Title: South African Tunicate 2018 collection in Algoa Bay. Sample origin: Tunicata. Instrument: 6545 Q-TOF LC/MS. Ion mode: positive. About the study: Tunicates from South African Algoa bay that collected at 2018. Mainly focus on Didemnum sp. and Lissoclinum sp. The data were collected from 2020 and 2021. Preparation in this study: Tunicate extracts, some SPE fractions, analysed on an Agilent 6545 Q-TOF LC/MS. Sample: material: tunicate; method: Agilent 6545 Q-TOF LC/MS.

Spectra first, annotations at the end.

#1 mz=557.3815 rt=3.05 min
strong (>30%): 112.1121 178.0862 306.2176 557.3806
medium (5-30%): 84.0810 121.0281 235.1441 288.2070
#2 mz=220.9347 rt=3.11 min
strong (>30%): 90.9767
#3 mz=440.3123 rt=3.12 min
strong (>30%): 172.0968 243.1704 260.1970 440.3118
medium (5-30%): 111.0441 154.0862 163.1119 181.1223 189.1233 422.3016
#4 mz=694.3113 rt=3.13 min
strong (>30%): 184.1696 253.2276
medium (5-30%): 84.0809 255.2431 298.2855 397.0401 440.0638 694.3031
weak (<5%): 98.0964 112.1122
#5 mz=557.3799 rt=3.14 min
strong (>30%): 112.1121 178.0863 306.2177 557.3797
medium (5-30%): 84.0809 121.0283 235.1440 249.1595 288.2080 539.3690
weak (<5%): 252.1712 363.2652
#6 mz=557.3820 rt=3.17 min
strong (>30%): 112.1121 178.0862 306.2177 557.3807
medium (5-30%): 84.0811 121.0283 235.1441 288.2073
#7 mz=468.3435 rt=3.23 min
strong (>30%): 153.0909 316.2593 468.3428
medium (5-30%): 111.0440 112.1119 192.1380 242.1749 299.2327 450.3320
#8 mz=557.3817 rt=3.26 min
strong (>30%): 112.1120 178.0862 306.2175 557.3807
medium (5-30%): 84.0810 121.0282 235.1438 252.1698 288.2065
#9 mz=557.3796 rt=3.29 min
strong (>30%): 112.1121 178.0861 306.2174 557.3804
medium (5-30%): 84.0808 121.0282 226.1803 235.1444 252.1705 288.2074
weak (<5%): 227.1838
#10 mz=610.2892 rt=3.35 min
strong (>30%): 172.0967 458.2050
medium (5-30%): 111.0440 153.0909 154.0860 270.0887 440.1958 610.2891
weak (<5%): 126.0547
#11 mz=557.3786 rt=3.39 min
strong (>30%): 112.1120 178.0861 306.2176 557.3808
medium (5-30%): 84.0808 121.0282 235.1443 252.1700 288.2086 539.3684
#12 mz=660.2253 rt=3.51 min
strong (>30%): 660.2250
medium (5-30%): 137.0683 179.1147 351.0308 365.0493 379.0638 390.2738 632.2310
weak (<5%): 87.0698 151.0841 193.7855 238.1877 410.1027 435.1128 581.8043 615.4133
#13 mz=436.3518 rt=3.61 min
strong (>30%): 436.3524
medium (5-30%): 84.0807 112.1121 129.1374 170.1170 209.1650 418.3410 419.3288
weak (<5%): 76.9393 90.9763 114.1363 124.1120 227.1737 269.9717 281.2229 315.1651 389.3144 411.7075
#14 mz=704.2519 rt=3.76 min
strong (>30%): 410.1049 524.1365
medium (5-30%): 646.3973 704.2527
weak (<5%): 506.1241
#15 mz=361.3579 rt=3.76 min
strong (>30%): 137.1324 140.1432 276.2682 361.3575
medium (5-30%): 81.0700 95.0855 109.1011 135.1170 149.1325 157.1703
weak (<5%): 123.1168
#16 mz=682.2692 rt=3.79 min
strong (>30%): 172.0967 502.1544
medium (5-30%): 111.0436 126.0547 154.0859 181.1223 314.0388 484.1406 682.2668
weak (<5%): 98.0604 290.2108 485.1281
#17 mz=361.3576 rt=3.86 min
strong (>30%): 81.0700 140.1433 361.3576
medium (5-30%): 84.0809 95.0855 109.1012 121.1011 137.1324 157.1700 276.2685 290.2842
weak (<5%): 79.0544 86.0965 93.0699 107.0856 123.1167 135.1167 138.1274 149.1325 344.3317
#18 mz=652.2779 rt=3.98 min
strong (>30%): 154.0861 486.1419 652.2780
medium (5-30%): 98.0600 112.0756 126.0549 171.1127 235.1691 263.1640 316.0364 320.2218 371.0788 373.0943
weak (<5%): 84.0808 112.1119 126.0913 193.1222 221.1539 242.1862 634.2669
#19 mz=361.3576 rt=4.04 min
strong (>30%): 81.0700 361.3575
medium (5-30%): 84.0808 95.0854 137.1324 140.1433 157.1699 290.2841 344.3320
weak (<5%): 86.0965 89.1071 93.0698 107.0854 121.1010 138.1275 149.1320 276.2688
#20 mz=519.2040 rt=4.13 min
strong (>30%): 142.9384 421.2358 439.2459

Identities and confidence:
1 (557.3815): Ion C30H49N6O4+, likely [M+H]+ of C30H48N6O4; structure open. Class: Benzene and substituted derivatives.
Ranked candidates for C30H48N6O4 [M+H]+: O=C(NCCCNCCCNCCCCNCCCNCCCNC(=O)c1ccccc1O)c1ccccc1O (in silico): 15%; O=C(NCCCNCCCNCCCCNCCCNCCCNC(=O)c1ccc(O)cc1)c1ccc(O)cc1 (in silico): 5%; other: 80%
Assigned peaks: 84.0810: C5H10N+; 112.1121: C7H14N+; 121.0281: C7H5O2+; 178.0862: C10H12NO2+; 235.1441: C13H19N2O2+; 288.2070: C17H26N3O+; 306.2176: C17H28N3O2+; 557.3806: C30H49N6O4+ (precursor)
2 (220.9347): Unknown.
3 (440.3123): Ion C23H42N3O5+, likely [M+H]+ of C23H41N3O5; structure open. Estimated probability 0.87.
Assigned peaks: 111.0441: C6H7O2+; 154.0862: C8H12NO2+; 163.1119: C11H15O+; 172.0968: C8H14NO3+; 181.1223: C11H17O2+; 189.1233: C8H17N2O3+; 243.1704: C12H23N2O3+; 260.1970: C12H26N3O3+; 422.3016: C23H40N3O4+; 440.3118: C23H42N3O5+ (precursor)
4 (694.3113): Not annotated.
5 (557.3799): Ion C30H49N6O4+, likely [M+H]+ of C30H48N6O4; structure open. Estimated probability 0.99.
Ranked candidates for C30H48N6O4 [M+H]+: O=C(NCCCNCCCNCCCCNCCCNCCCNC(=O)c1ccccc1O)c1ccccc1O (in silico): 15%; O=C(NCCCNCCCNCCCCNCCCNCCCNC(=O)c1ccc(O)cc1)c1ccc(O)cc1 (in silico): 5%; other: 80%
Assigned peaks: 84.0809: C5H10N+; 112.1121: C7H14N+; 121.0283: C7H5O2+; 178.0863: C10H12NO2+; 235.1440: C13H19N2O2+; 249.1595: C14H21N2O2+; 252.1712: C13H22N3O2+; 288.2080: C17H26N3O+; 306.2177: C17H28N3O2+; 363.2652: C21H35N2O3+; 539.3690: C30H47N6O3+; 557.3797: C30H49N6O4+ (precursor)
6 (557.3820): Ion C30H49N6O4+, likely [M+H]+ of C30H48N6O4; structure open. Estimated probability 0.99.
Ranked candidates for C30H48N6O4 [M+H]+: O=C(NCCCNCCCNCCCCNCCCNCCCNC(=O)c1ccccc1O)c1ccccc1O (in silico): 15%; O=C(NCCCNCCCNCCCCNCCCNCCCNC(=O)c1ccc(O)cc1)c1ccc(O)cc1 (in silico): 5%; other: 80%
Assigned peaks: 84.0811: C5H10N+; 112.1121: C7H14N+; 121.0283: C7H5O2+; 178.0862: C10H12NO2+; 235.1441: C13H19N2O2+; 288.2073: C17H26N3O+; 306.2177: C17H28N3O2+; 557.3807: C30H49N6O4+ (precursor)
7 (468.3435): Ion C25H46N3O5+, likely [M+H]+ of C25H45N3O5; structure open. Estimated probability 0.74.
Assigned peaks: 111.0440: C6H7O2+; 112.1119: C7H14N+; 153.0909: C9H13O2+; 192.1380: C12H18NO+; 242.1749: C13H24NO3+; 299.2327: C16H31N2O3+; 316.2593: C16H34N3O3+; 450.3320: C25H44N3O4+; 468.3428: C25H46N3O5+ (precursor)
8 (557.3817): Ion C30H49N6O4+, likely [M+H]+ of C30H48N6O4; structure open. Estimated probability 0.99.
Ranked candidates for C30H48N6O4 [M+H]+: O=C(NCCCNCCCNCCCCNCCCNCCCNC(=O)c1ccccc1O)c1ccccc1O (in silico): 15%; O=C(NCCCNCCCNCCCCNCCCNCCCNC(=O)c1ccc(O)cc1)c1ccc(O)cc1 (in silico): 5%; other: 80%
Assigned peaks: 84.0810: C5H10N+; 112.1120: C7H14N+; 121.0282: C7H5O2+; 178.0862: C10H12NO2+; 235.1438: C13H19N2O2+; 252.1698: C13H22N3O2+; 288.2065: C17H26N3O+; 306.2175: C17H28N3O2+; 557.3807: C30H49N6O4+ (precursor)
9 (557.3796): Ion C30H49N6O4+, likely [M+H]+ of C30H48N6O4; structure open.
Ranked candidates for C30H48N6O4 [M+H]+: O=C(NCCCNCCCNCCCCNCCCNCCCNC(=O)c1ccccc1O)c1ccccc1O (in silico): 15%; O=C(NCCCNCCCNCCCCNCCCNCCCNC(=O)c1ccc(O)cc1)c1ccc(O)cc1 (in silico): 5%; other: 80%
Assigned peaks: 84.0808: C5H10N+; 112.1121: C7H14N+; 121.0282: C7H5O2+; 178.0861: C10H12NO2+; 226.1803: C13H24NO2+; 235.1444: C13H19N2O2+; 252.1705: C13H22N3O2+; 288.2074: C17H26N3O+; 306.2174: C17H28N3O2+; 557.3804: C30H49N6O4+ (precursor)
10 (610.2892): No confident match or formula.
11 (557.3786): Ion C30H49N6O4+, likely [M+H]+ of C30H48N6O4; structure open.
Ranked candidates for C30H48N6O4 [M+H]+: O=C(NCCCNCCCNCCCCNCCCNCCCNC(=O)c1ccccc1O)c1ccccc1O (in silico): 15%; O=C(NCCCNCCCNCCCCNCCCNCCCNC(=O)c1ccc(O)cc1)c1ccc(O)cc1 (in silico): 5%; other: 80%
Assigned peaks: 84.0808: C5H10N+; 112.1120: C7H14N+; 121.0282: C7H5O2+; 178.0861: C10H12NO2+; 235.1443: C13H19N2O2+; 252.1700: C13H22N3O2+; 288.2086: C19H28O2+•; 306.2176: C17H28N3O2+; 539.3684: C30H47N6O3+; 557.3808: C30H49N6O4+ (precursor)
12 (660.2253): Unassigned.
13 (436.3518): Ion C25H46N3O3+, likely [M+H]+ of C25H45N3O3; structure open. Estimated probability 0.80.
Assigned peaks: 84.0807: C5H10N+; 112.1121: C7H14N+; 124.1120: C8H14N+; 170.1170: C9H16NO2+; 209.1650: C12H21N2O+; 281.2229: C16H29N2O2+; 389.3144: C24H41N2O2+; 418.3410: C25H44N3O2+; 419.3288: C25H43N2O3+; 436.3524: C25H46N3O3+ (precursor)
14 (704.2519): No annotation.
15 (361.3579): The ion is C24H45N2+. Estimated probability 0.99.
Assigned peaks: 81.0700: C6H9+; 95.0855: C7H11+; 109.1011: C8H13+; 123.1168: C9H15+; 135.1170: C10H15+; 137.1324: C10H17+; 140.1432: C9H18N+; 149.1325: C11H17+; 157.1703: C9H21N2+; 276.2682: C19H34N+; 361.3575: C24H45N2+ (precursor)
16 (682.2692): No annotation.
17 (361.3576): Ion C24H45N2+, likely [M+H]+ of C24H44N2; structure open. Estimated probability 0.97.
Ranked candidates for C24H44N2 [M+H]+: CC(C)=CCCC(C)=CCCC(C)=CCN(CC=C(C)C)CCCCN (in silico): 21%; other: 79%
Assigned peaks: 79.0544: C6H7+; 81.0700: C6H9+; 84.0809: C5H10N+; 86.0965: C5H12N+; 93.0699: C7H9+; 95.0855: C7H11+; 107.0856: C8H11+; 109.1012: C8H13+; 121.1011: C9H13+; 123.1167: C9H15+; 135.1167: C10H15+; 137.1324: C10H17+; 138.1274: C9H16N+; 140.1433: C9H18N+; 149.1325: C11H17+; 157.1700: C9H21N2+; 276.2685: C19H34N+; 290.2842: C20H36N+; 344.3317: C24H42N+; 361.3576: C24H45N2+ (precursor)
18 (652.2779): No confident match or formula.
19 (361.3576): Ion C24H45N2+, likely [M+H]+ of C24H44N2; structure open.
Ranked candidates for C24H44N2 [M+H]+: CC(C)=CCCC(C)=CCCC(C)=CCN(CC=C(C)C)CCCCN (in silico): 21%; other: 79%
Assigned peaks: 81.0700: C6H9+; 84.0808: C5H10N+; 86.0965: C5H12N+; 89.1071: C4H13N2+; 93.0698: C7H9+; 95.0854: C7H11+; 107.0854: C8H11+; 121.1010: C9H13+; 137.1324: C10H17+; 138.1275: C9H16N+; 140.1433: C9H18N+; 149.1320: C11H17+; 157.1699: C9H21N2+; 276.2688: C19H34N+; 290.2841: C20H36N+; 344.3320: C24H42N+; 361.3575: C24H45N2+ (precursor)
20 (519.2040): No annotation.
